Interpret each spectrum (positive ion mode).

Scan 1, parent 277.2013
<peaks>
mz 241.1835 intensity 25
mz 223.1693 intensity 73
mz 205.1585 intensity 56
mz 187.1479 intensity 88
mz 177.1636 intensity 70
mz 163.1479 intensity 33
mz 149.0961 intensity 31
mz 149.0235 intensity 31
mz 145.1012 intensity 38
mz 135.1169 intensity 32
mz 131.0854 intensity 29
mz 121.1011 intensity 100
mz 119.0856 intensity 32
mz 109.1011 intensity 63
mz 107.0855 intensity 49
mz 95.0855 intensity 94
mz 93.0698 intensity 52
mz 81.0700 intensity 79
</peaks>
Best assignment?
C14H29O5+; most likely C14H28O5 as [M+H]+. No structure assigned. Estimated probability 0.96. RT 165 s.
Assigned peaks: 223.1693: C14H23O2+ (3 H2O lost) | 205.1585: C14H21O+ (H8O4 lost) | 187.1479: C14H19+ (H10O5 lost) | 177.1636: C13H21+ | 163.1479: C12H19+ | 149.0961: C10H13O+ | 145.1012: C11H13+ | 135.1169: C10H15+ | 131.0854: C10H11+ | 121.1011: C9H13+ | 119.0856: C9H11+ | 109.1011: C8H13+ | 107.0855: C8H11+ | 95.0855: C7H11+ | 93.0698: C7H9+ | 81.0700: C6H9+

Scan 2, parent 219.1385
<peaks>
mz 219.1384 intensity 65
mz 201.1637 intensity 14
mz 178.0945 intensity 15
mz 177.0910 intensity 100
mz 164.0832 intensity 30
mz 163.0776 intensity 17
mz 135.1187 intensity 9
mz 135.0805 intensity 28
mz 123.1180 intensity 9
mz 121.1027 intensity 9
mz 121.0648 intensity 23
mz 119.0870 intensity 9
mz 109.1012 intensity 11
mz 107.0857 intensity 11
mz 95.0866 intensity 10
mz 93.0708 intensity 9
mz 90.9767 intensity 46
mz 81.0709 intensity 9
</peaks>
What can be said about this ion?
The ion is C14H19O2+. Estimated probability 0.97. RT 256 s.
Assigned peaks: 219.1384: C14H19O2+ precursor | 177.0910: C11H13O2+ (C3H6 lost) | 164.0832: C10H12O2+• | 135.0805: C9H11O+ (C5H8O lost) | 121.0648: C8H9O+ (C6H10O lost) | 109.1012: C8H13+ | 107.0857: C8H11+ | 93.0708: C7H9+

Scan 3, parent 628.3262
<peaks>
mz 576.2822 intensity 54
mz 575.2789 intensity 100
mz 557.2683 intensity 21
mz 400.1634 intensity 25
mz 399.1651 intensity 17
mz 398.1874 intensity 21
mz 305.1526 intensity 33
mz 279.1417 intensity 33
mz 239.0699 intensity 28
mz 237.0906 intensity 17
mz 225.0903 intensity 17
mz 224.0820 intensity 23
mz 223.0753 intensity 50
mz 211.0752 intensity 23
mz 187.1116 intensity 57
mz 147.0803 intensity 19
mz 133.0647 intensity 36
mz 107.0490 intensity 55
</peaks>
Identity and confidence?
C38H46NO7+; most likely C38H42O7 as [M+NH4]+. No structure assigned. Estimated probability 0.94. RT 305 s.
Assigned peaks: 575.2789: C38H39O5+ (2 H2O + NH3 lost) | 557.2683: C38H37O4+ (H9NO3 lost) | 398.1874: C27H26O3+• | 239.0699: C15H11O3+ | 237.0906: C16H13O2+ | 225.0903: C15H13O2+ | 223.0753: C15H11O2+ | 211.0752: C14H11O2+ | 187.1116: C13H15O+ | 147.0803: C10H11O+ | 133.0647: C9H9O+ | 107.0490: C7H7O+
Ranked candidates for C38H42O7 [M+NH4]+: Oc1ccc(C=CC(C(O)CCCc2ccc(O)cc2)C2C(O)CC(CCc3ccc(O)cc3)OC2c2ccc(O)cc2)cc1, p=11% | none of these, p=89%

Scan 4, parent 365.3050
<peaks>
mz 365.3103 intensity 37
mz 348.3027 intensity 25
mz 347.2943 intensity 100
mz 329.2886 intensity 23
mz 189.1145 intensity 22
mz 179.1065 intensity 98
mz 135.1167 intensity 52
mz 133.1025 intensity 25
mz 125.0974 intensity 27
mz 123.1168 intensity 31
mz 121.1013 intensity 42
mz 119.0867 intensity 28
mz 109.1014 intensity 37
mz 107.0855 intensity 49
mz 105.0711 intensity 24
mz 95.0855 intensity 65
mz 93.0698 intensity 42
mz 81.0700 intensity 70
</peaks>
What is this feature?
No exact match. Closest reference: FA 20:3 ([M+H]+ 307.2632), shifted by +58.0419 (+C3H6O). That gives C23H40O3 ([M+H]+). Treat the relationship as a lead only. RT 271 s.
Assigned peaks: 347.2943: C23H39O2+ (H2O lost) | 135.1167: C10H15+ | 123.1168: C9H15+ | 121.1013: C9H13+ | 109.1014: C8H13+ | 107.0855: C8H11+ | 95.0855: C7H11+ | 93.0698: C7H9+ | 81.0700: C6H9+

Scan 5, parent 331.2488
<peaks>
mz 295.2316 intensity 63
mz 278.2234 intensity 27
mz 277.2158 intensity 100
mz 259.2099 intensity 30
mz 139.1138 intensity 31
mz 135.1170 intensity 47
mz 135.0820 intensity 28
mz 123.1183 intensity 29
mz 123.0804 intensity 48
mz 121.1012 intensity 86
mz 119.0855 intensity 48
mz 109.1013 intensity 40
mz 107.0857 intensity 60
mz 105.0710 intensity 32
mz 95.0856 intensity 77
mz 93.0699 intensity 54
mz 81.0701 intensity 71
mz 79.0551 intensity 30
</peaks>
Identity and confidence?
C18H35O5+; most likely C18H34O5 as [M+H]+. No structure assigned. Estimated probability 0.86. RT 205 s.
Assigned peaks: 278.2234: C18H30O2+• | 277.2158: C18H29O2+ (3 H2O lost) | 135.1170: C10H15+ | 123.0804: C8H11O+ | 121.1012: C9H13+ | 119.0855: C9H11+ | 109.1013: C8H13+ | 107.0857: C8H11+ | 95.0856: C7H11+ | 93.0699: C7H9+ | 81.0701: C6H9+ | 79.0551: C6H7+

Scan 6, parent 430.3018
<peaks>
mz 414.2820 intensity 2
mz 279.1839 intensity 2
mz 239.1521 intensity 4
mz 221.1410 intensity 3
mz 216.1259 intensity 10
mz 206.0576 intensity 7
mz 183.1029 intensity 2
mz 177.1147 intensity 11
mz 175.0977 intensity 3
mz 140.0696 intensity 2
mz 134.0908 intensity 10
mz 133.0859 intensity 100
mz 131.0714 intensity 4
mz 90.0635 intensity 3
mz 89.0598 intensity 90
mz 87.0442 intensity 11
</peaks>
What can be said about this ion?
C19H44NO9+; most likely C19H40O9 as [M+NH4]+. No structure assigned. Estimated probability 0.98. RT 158 s.
Assigned peaks: 177.1147: C11H15NO+• | 133.0859: C6H13O3+ | 89.0598: C4H9O2+ | 87.0442: C4H7O2+
Ranked candidates for C19H40O9 [M+NH4]+: CC(CO)OCC(C)OCC(C)OCCOCCOCCOCCOCCO (in silico), p=15% | CCCOCCOCCOCCOCCOCCOCCOCCOCCO, p=7% | CC(C)OCCOCCOCCOCCOCCOCCOCCOCCO, p=4% | CC(O)COC(C)COC(C)COCCOCCOCCOCCOCCO (in silico), p=3% | none of these, p=71%

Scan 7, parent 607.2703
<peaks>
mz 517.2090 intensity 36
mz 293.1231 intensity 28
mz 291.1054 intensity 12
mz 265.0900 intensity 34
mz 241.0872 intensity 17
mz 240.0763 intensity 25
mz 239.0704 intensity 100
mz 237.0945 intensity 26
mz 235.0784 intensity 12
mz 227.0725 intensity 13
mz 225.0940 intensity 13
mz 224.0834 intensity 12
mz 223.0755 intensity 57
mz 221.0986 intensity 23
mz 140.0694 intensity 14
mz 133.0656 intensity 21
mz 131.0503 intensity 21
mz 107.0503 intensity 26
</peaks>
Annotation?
Unknown. RT 213 s.

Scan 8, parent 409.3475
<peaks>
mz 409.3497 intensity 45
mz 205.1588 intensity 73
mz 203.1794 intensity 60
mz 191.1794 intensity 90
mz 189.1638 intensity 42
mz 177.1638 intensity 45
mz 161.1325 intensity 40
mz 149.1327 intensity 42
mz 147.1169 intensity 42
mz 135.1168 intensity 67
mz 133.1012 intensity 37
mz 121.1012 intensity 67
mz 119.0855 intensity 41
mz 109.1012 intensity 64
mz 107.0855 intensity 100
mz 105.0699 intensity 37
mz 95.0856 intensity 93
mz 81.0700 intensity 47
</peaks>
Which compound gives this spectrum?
The ion is C29H45O+. Estimated probability 0.99. RT 317 s.
Assigned peaks: 409.3497: C29H45O+ precursor | 205.1588: C14H21O+ | 203.1794: C15H23+ | 191.1794: C14H23+ | 189.1638: C14H21+ | 177.1638: C13H21+ | 161.1325: C12H17+ | 149.1327: C11H17+ | 147.1169: C11H15+ | 135.1168: C10H15+ | 133.1012: C10H13+ | 121.1012: C9H13+ | 119.0855: C9H11+ | 109.1012: C8H13+ | 107.0855: C8H11+ | 105.0699: C8H9+ | 95.0856: C7H11+ | 81.0700: C6H9+

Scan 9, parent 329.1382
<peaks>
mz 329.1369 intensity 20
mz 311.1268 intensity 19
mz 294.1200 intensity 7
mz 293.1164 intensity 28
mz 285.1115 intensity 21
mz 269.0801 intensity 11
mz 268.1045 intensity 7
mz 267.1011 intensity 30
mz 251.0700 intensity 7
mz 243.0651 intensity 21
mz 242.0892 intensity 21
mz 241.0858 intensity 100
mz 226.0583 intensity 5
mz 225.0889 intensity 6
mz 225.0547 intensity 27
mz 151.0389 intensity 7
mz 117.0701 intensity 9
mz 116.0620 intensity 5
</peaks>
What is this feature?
The ion is C19H21O5+. Estimated probability 0.98. RT 162 s.
Assigned peaks: 329.1369: C19H21O5+ precursor | 311.1268: C19H19O4+ (H2O lost) | 293.1164: C19H17O3+ (2 H2O lost) | 285.1115: C17H17O4+ (C2H4O lost) | 269.0801: C16H13O4+ (C3H8O lost) | 267.1011: C17H15O3+ (C2H6O2 lost) | 251.0700: C16H11O3+ (C3H10O2 lost) | 243.0651: C14H11O4+ (C5H10O lost) | 241.0858: C15H13O3+ (C4H8O2 lost) | 225.0547: C14H9O3+ | 151.0389: C8H7O3+ | 117.0701: C9H9+

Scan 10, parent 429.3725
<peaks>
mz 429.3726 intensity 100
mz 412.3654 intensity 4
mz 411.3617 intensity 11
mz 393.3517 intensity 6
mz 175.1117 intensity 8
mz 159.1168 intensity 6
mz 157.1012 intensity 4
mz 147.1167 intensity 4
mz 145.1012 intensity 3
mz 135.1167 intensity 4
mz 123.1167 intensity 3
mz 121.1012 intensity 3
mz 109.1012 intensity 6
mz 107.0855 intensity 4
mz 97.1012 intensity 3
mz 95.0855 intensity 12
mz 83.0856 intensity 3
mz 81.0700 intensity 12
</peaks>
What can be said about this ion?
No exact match. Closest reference: 7-Oxocholesterol, CC(C)CCCC(C)C1CCC2C3C(=O)C=C4CC(O)CCC4(C)C3CCC12C ([M+H]+ 401.3414), shifted by +28.0313 (+C2H4). That gives C29H48O2 ([M+H]+). The link is tentative. RT 381 s.
Assigned peaks: 429.3726: C29H49O2+ precursor | 411.3617: C29H47O+ (H2O lost) | 393.3517: C29H45+ (2 H2O lost) | 175.1117: C12H15O+ | 159.1168: C12H15+ | 157.1012: C12H13+ | 147.1167: C11H15+ | 145.1012: C11H13+ | 135.1167: C10H15+ | 123.1167: C9H15+ | 121.1012: C9H13+ | 109.1012: C8H13+ | 107.0855: C8H11+ | 97.1012: C7H13+ | 95.0855: C7H11+ | 83.0856: C6H11+ | 81.0700: C6H9+

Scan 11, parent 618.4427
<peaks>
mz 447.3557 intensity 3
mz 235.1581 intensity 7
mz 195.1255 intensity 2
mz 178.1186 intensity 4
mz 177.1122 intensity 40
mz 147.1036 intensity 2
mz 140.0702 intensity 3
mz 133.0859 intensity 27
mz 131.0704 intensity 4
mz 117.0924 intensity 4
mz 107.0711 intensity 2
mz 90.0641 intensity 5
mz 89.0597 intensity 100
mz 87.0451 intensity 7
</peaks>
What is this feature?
C29H64NO12+; most likely C29H60O12 as [M+NH4]+. No structure assigned. Estimated probability 0.93. RT 224 s.
Assigned peaks: 177.1122: C8H17O4+ | 133.0859: C6H13O3+ | 131.0704: C6H11O3+ | 89.0597: C4H9O2+
Ranked candidates for C29H60O12 [M+NH4]+: CC(CO)OCC(C)OCC(C)OCC(C)OCC(C)OCC(C)OCC(C)OCCOCCOCCOCCO (in silico), p=19% | none of these, p=81%

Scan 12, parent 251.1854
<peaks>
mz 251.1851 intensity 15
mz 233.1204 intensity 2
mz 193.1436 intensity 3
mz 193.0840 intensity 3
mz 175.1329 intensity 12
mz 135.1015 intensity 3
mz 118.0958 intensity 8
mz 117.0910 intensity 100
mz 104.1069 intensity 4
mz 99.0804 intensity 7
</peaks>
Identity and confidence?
C12H27O5+; most likely C12H26O5 as [M+H]+. No structure assigned. Estimated probability 0.98. RT 143 s.
Assigned peaks: 251.1851: C12H27O5+ precursor | 175.1329: C9H19O3+ (C3H8O2 lost) | 117.0910: C6H13O2+ | 99.0804: C6H11O+
Ranked candidates for C12H26O5 [M+H]+: CC(O)COCC(C)OC(C)COCC(C)O, p=29% | Tetrapropylene glycol, CC(O)COC(C)COC(C)COC(C)CO, p=18% | CC(O)COC(C)COCC(C)OCC(C)O, p=17% | 1-[2-[2-(2-hydroxypropoxy)propoxy]propoxy]propan-2-ol, CC(O)COCC(C)OCC(C)OCC(C)O, p=9% | 3-[3-[3-(3-hydroxypropoxy)propoxy]propoxy]propan-1-ol, OCCCOCCCOCCCOCCCO, p=9% | none of these, p=18%

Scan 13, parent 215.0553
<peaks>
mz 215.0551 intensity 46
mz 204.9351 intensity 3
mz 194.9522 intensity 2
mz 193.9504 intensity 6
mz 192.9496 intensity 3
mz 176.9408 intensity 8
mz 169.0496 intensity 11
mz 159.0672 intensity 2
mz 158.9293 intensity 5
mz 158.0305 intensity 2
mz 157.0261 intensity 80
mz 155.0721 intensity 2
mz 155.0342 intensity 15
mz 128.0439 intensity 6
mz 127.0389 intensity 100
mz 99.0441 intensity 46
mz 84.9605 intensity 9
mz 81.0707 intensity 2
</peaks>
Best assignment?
C9H11O6+; most likely C9H10O6 as [M+H]+. No structure assigned. Estimated probability 0.92. RT 83 s.
Assigned peaks: 215.0551: C9H11O6+ precursor | 169.0496: C8H9O4+ (CH2O2 lost) | 155.0342: C7H7O4+ (C2H4O2 lost) | 127.0389: C6H7O3+ (C3H4O3 lost) | 99.0441: C5H7O2+

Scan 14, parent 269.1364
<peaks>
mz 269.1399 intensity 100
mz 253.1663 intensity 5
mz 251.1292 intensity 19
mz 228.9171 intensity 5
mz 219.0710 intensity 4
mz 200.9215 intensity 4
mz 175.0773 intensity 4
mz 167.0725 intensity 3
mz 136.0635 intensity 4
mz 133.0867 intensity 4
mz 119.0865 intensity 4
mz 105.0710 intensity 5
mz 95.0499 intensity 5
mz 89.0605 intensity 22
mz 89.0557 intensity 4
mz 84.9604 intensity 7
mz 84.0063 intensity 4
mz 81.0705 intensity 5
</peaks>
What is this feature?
No annotation. RT 98 s.

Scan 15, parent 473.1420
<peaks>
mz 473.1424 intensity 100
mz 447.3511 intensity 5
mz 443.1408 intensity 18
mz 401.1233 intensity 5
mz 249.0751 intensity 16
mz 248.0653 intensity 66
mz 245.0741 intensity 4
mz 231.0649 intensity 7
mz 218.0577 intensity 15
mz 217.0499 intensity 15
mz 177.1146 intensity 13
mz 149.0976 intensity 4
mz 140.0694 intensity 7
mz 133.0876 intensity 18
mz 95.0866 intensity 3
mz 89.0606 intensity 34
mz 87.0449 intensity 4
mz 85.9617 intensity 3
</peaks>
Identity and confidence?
The ion is C22H26NaO10+. Another ion of the same compound would help confirm this. Estimated probability 0.97. RT 165 s.
Assigned peaks: 473.1424: C22H26NaO10+ precursor | 401.1233: C21H21O8+ (CH5NaO2 lost) | 249.0751: C13H13O5+ | 248.0653: C11H13NaO5+• | 231.0649: C13H11O4+ | 218.0577: C12H10O4+• | 217.0499: C12H9O4+ | 89.0606: C4H9O2+ | 87.0449: C4H7O2+

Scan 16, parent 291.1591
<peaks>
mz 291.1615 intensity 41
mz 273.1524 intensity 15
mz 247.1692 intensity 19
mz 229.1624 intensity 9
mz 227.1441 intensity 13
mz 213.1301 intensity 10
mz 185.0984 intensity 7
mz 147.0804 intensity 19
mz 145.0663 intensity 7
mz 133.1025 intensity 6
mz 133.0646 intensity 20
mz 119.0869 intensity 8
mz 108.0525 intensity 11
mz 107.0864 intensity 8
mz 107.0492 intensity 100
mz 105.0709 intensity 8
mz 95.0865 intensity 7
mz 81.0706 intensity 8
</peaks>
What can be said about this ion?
The ion is C17H23O4+. Estimated probability 0.98. RT 207 s.
Assigned peaks: 291.1615: C17H23O4+ precursor | 247.1692: C16H23O2+ (CO2 lost) | 147.0804: C10H11O+ | 133.0646: C9H9O+ | 107.0864: C8H11+ | 107.0492: C7H7O+ | 95.0865: C7H11+ | 81.0706: C6H9+

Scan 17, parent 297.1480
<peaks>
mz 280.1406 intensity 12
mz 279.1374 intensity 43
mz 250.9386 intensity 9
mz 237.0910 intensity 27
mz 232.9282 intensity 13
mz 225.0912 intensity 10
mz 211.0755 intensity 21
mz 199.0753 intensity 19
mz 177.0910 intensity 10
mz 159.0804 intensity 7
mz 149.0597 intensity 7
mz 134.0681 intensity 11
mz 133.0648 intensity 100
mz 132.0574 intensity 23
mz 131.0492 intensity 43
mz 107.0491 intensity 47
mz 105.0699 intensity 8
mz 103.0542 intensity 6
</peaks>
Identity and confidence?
C19H21O3+; most likely C19H20O3 as [M+H]+. No structure assigned. Estimated probability 0.95. RT 176 s.
Assigned peaks: 279.1374: C19H19O2+ (H2O lost) | 237.0910: C16H13O2+ (C3H8O lost) | 225.0912: C15H13O2+ (C4H8O lost) | 211.0755: C14H11O2+ (C5H10O lost) | 199.0753: C13H11O2+ (C6H10O lost) | 177.0910: C11H13O2+ | 159.0804: C11H11O+ | 149.0597: C9H9O2+ | 133.0648: C9H9O+ | 132.0574: C9H8O+• | 131.0492: C9H7O+ | 107.0491: C7H7O+ | 105.0699: C8H9+ | 103.0542: C8H7+
Ranked candidates for C19H20O3 [M+H]+: acerogenin C, O=C1CCCCc2ccc(O)c(c2)Oc2ccc(cc2)CC1, p=9% | Acerogenin L, O=C1CCCCc2ccc(cc2)Oc2cc(ccc2O)CC1, p=5% | none of these, p=86%

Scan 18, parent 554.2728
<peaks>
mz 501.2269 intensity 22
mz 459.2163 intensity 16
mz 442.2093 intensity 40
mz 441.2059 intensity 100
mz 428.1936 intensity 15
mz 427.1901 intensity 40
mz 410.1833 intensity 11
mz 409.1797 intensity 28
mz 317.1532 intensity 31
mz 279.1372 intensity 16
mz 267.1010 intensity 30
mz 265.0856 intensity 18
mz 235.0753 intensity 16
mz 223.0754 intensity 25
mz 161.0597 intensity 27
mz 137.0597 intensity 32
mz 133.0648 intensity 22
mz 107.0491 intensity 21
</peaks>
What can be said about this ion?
C31H40NO8+; most likely C31H36O8 as [M+NH4]+. No structure assigned. Estimated probability 0.93. RT 270 s.
Assigned peaks: 501.2269: C31H33O6+ (2 H2O + NH3 lost) | 459.2163: C29H31O5+ (C2H9NO3 lost) | 441.2059: C29H29O4+ | 427.1901: C28H27O4+ | 409.1797: C28H25O3+ | 317.1532: C22H21O2+ | 279.1372: C19H19O2+ | 267.1010: C17H15O3+ | 265.0856: C17H13O3+ | 235.0753: C16H11O2+ | 223.0754: C15H11O2+ | 161.0597: C10H9O2+ | 137.0597: C8H9O2+ | 133.0648: C9H9O+ | 107.0491: C7H7O+

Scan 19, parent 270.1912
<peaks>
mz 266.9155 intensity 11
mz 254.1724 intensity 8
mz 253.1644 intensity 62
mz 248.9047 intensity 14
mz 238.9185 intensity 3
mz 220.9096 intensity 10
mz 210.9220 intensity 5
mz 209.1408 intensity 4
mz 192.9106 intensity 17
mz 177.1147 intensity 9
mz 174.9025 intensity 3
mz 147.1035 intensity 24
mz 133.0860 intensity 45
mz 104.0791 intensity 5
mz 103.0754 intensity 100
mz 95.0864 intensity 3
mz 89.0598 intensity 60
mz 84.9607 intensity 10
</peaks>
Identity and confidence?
The ion is C11H28NO6+. Estimated probability 1.00. RT 104 s.
Assigned peaks: 253.1644: C11H25O6+ (NH3 lost) | 133.0860: C6H13O3+ | 103.0754: C5H11O2+ | 89.0598: C4H9O2+

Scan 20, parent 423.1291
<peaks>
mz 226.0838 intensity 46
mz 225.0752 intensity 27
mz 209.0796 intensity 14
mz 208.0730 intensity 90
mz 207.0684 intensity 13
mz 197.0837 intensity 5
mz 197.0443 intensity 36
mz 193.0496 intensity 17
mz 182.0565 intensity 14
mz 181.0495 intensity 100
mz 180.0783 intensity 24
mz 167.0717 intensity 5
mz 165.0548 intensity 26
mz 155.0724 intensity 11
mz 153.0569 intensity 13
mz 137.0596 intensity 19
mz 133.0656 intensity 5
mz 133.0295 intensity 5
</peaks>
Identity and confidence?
C20H23O10+; most likely C20H22O10 as [M+H]+. No structure assigned. Estimated probability 0.98. RT 169 s.
Assigned peaks: 226.0838: C11H14O5+• | 225.0752: C11H13O5+ | 208.0730: C11H12O4+• | 197.0443: C9H9O5+ | 193.0496: C10H9O4+ | 182.0565: C9H10O4+• | 181.0495: C9H9O4+ | 180.0783: C10H12O3+• | 165.0548: C9H9O3+ | 137.0596: C8H9O2+ | 133.0656: C9H9O+
Ranked candidates for C20H22O10 [M+H]+: COc1cc(C(=O)C(CO)Oc2c(OC)cc(C(=O)O)cc2OC)cc(OC)c1O, p=47% | none of these, p=53%

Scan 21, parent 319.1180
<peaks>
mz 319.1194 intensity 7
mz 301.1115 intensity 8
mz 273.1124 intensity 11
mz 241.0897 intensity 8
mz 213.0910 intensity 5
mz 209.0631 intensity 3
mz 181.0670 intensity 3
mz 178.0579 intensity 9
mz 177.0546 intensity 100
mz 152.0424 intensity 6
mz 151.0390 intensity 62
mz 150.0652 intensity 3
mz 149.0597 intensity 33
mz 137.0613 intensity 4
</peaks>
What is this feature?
C17H19O6+; most likely C17H18O6 as [M+H]+. No structure assigned. Estimated probability 0.99. RT 149 s.
Assigned peaks: 319.1194: C17H19O6+ precursor | 273.1124: C16H17O4+ (CH2O2 lost) | 213.0910: C14H13O2+ | 177.0546: C10H9O3+ | 151.0390: C8H7O3+ | 149.0597: C9H9O2+
Ranked candidates for C17H18O6 [M+H]+: COc1cc(C(=O)C(CO)c2ccc(O)c(OC)c2)ccc1O, p=41% | Erone, COc1cc(C(=O)C(CO)Oc2ccccc2OC)ccc1O, p=18% | COc1ccc(C(=O)C(O)Cc2ccc(O)c(OC)c2)c(O)c1, p=7% | COc1ccc(O)c(C(=O)C(CO)c2ccc(OC)c(O)c2)c1, p=4% | none of these, p=30%

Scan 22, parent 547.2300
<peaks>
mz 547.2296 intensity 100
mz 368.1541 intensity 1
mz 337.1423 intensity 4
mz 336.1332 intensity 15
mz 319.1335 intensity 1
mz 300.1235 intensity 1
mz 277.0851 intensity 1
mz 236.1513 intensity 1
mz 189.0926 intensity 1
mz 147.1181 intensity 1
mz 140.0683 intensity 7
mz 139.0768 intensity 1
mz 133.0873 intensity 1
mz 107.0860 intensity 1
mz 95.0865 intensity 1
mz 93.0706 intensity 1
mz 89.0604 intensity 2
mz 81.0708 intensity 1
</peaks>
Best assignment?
Not annotated. RT 211 s.

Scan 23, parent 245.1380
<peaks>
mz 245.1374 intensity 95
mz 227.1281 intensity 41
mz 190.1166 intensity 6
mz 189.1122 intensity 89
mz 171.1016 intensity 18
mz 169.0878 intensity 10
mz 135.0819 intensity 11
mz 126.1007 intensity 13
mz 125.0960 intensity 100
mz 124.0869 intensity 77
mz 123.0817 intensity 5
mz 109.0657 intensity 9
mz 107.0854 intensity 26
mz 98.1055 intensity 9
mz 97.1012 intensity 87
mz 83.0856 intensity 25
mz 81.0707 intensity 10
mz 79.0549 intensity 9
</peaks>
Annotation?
The ion is C12H21O5+. Estimated probability 0.99. RT 157 s.
Assigned peaks: 245.1374: C12H21O5+ precursor | 227.1281: C12H19O4+ (H2O lost) | 189.1122: C9H17O4+ (C3H4O lost) | 171.1016: C9H15O3+ (C3H6O2 lost) | 125.0960: C8H13O+ | 109.0657: C7H9O+ | 107.0854: C8H11+ | 97.1012: C7H13+ | 83.0856: C6H11+ | 81.0707: C6H9+ | 79.0549: C6H7+

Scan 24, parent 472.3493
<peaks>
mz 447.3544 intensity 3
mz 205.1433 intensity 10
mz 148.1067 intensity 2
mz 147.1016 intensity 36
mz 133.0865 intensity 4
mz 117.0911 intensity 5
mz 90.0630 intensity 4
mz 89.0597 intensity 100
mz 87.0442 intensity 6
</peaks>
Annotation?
C22H50NO9+; most likely C22H46O9 as [M+NH4]+. No structure assigned. Estimated probability 0.95. RT 200 s.
Assigned peaks: 205.1433: C10H21O4+ | 147.1016: C7H15O3+ | 133.0865: C6H13O3+ | 117.0911: C6H13O2+ | 89.0597: C4H9O2+ | 87.0442: C4H7O2+

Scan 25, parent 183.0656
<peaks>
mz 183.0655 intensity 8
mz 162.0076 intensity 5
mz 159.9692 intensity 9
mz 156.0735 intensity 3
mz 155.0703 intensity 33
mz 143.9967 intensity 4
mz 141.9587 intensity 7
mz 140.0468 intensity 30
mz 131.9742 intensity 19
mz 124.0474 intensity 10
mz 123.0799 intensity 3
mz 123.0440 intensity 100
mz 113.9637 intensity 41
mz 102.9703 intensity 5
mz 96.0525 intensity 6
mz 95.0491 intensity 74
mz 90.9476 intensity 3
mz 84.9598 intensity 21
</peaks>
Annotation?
[M+H]+ of Syringaldehyde (C9H10O4); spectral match. COc1cc(C=O)cc(OC)c1O. RT 136 s.
Assigned peaks: 183.0655: C9H11O4+ precursor | 155.0703: C8H11O3+ (CO lost) | 140.0468: C7H8O3+• | 123.0440: C7H7O2+ (C2H4O2 lost) | 95.0491: C6H7O+ (C3H4O3 lost)

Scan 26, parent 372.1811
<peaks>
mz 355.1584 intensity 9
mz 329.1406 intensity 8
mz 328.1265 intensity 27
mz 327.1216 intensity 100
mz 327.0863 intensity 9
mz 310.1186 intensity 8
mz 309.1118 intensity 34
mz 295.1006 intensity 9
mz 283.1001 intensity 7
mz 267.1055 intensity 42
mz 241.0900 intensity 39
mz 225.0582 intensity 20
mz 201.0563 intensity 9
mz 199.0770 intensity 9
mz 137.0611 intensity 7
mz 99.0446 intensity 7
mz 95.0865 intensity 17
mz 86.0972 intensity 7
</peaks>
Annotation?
The ion is C21H26NO5+. Estimated probability 0.96. RT 187 s.
Assigned peaks: 327.1216: C19H19O5+ (C2H7N lost) | 309.1118: C19H17O4+ (C2H9NO lost) | 99.0446: C5H7O2+ | 95.0865: C7H11+ | 86.0972: C5H12N+

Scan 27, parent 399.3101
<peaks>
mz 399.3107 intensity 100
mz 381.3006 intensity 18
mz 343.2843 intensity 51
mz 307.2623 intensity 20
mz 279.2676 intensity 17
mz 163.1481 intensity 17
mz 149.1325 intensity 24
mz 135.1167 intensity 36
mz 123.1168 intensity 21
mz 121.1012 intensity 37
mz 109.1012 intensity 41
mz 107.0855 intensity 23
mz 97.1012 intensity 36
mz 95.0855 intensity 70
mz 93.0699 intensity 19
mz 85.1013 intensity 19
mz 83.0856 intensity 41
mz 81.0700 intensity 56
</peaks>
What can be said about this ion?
Level 3: related to MG 18:1, with +C2H2O (+42.0106 Da). So [M+H]+ of C23H42O5. Treat the relationship as a lead only. RT 321 s.
Assigned peaks: 399.3107: C23H43O5+ precursor | 381.3006: C23H41O4+ (H2O lost) | 307.2623: C20H35O2+ (C3H8O3 lost) | 163.1481: C12H19+ | 149.1325: C11H17+ | 135.1167: C10H15+ | 123.1168: C9H15+ | 121.1012: C9H13+ | 109.1012: C8H13+ | 107.0855: C8H11+ | 97.1012: C7H13+ | 95.0855: C7H11+ | 93.0699: C7H9+ | 85.1013: C6H13+ | 83.0856: C6H11+ | 81.0700: C6H9+

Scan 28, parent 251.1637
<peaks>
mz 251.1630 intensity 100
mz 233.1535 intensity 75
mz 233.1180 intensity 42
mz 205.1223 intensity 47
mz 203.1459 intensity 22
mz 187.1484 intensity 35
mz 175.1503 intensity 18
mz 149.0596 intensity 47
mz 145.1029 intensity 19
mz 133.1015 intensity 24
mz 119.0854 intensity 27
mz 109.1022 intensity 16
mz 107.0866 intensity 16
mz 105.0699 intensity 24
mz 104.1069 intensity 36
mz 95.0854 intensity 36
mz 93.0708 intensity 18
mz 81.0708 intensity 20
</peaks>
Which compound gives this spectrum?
The ion is C15H23O3+. Another ion of the same compound would help confirm this. Estimated probability 0.96. RT 240 s.
Assigned peaks: 251.1630: C15H23O3+ precursor | 233.1535: C15H21O2+ (H2O lost) | 205.1223: C13H17O2+ (C2H6O lost) | 187.1484: C14H19+ (CH2O2 + H2O lost) | 149.0596: C9H9O2+ | 133.1015: C10H13+ | 119.0854: C9H11+ | 105.0699: C8H9+ | 95.0854: C7H11+ | 93.0708: C7H9+ | 81.0708: C6H9+

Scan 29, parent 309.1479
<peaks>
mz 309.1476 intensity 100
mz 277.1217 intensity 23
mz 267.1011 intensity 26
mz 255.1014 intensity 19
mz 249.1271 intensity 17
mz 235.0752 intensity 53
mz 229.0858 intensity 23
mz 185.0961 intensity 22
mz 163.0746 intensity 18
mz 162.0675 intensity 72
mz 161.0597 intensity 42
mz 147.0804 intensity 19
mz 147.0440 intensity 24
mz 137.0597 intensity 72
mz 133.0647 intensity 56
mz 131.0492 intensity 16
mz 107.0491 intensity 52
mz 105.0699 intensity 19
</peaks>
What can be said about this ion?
The ion is C20H21O3+. Estimated probability 0.98. RT 268 s.
Assigned peaks: 309.1476: C20H21O3+ precursor | 277.1217: C19H17O2+ (CH4O lost) | 267.1011: C17H15O3+ (C3H6 lost) | 255.1014: C16H15O3+ (C4H6 lost) | 249.1271: C18H17O+ (C2H4O2 lost) | 235.0752: C16H11O2+ (C4H10O lost) | 229.0858: C14H13O3+ (C6H8 lost) | 185.0961: C13H13O+ | 163.0746: C10H11O2+ | 162.0675: C10H10O2+• | 161.0597: C10H9O2+ | 147.0804: C10H11O+ | 147.0440: C9H7O2+ | 137.0597: C8H9O2+ | 133.0647: C9H9O+ | 131.0492: C9H7O+ | 107.0491: C7H7O+ | 105.0699: C8H9+

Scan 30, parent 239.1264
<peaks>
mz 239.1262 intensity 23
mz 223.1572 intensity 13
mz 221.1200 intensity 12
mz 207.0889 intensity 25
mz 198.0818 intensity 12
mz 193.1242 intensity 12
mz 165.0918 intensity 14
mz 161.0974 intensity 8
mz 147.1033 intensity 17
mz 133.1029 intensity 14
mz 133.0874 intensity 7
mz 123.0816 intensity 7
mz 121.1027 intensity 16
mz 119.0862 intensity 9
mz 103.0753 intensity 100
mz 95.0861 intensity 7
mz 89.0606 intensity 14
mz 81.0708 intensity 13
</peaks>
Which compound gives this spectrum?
Unassigned. RT 168 s.

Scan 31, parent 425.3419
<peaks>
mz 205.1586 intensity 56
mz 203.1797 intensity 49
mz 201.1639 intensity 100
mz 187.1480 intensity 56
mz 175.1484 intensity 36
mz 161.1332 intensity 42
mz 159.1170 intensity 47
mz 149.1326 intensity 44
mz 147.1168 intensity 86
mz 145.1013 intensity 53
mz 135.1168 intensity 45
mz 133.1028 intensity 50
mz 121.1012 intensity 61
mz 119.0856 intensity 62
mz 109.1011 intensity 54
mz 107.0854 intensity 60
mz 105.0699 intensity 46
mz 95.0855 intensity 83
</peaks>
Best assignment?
Level 4: C29H45O2+. RT 289 s.
Assigned peaks: 205.1586: C14H21O+ | 203.1797: C15H23+ | 201.1639: C15H21+ | 187.1480: C14H19+ | 175.1484: C13H19+ | 161.1332: C12H17+ | 159.1170: C12H15+ | 149.1326: C11H17+ | 147.1168: C11H15+ | 145.1013: C11H13+ | 135.1168: C10H15+ | 121.1012: C9H13+ | 119.0856: C9H11+ | 109.1011: C8H13+ | 107.0854: C8H11+ | 105.0699: C8H9+ | 95.0855: C7H11+

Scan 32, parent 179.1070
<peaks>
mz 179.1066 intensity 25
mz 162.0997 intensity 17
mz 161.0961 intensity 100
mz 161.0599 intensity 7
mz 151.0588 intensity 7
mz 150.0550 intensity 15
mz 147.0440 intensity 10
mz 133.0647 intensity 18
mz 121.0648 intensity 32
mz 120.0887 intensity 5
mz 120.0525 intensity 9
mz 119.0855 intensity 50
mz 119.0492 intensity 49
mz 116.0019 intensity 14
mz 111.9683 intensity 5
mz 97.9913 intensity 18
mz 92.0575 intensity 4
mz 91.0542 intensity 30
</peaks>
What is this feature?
C11H15O2+; most likely C11H14O2 as [M+H]+. No structure assigned. Estimated probability 0.93. RT 169 s.
Assigned peaks: 179.1066: C11H15O2+ precursor | 161.0961: C11H13O+ (H2O lost) | 133.0647: C9H9O+ (C2H6O lost) | 121.0648: C8H9O+ (C3H6O lost) | 119.0855: C9H11+ (C2H4O2 lost) | 119.0492: C8H7O+ (C3H8O lost) | 91.0542: C7H7+ (C4H8O2 lost)

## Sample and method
Source: Zea mays with Bacillus subtilis
Mass spectrometer: Q-Exactive
Preparation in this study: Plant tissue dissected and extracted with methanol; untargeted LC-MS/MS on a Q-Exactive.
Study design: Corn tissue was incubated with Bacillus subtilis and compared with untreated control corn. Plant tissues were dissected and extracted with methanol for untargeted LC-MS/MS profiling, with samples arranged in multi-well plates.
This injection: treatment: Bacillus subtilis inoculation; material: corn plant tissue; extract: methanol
Project: Corn-Bacillus Interaction V
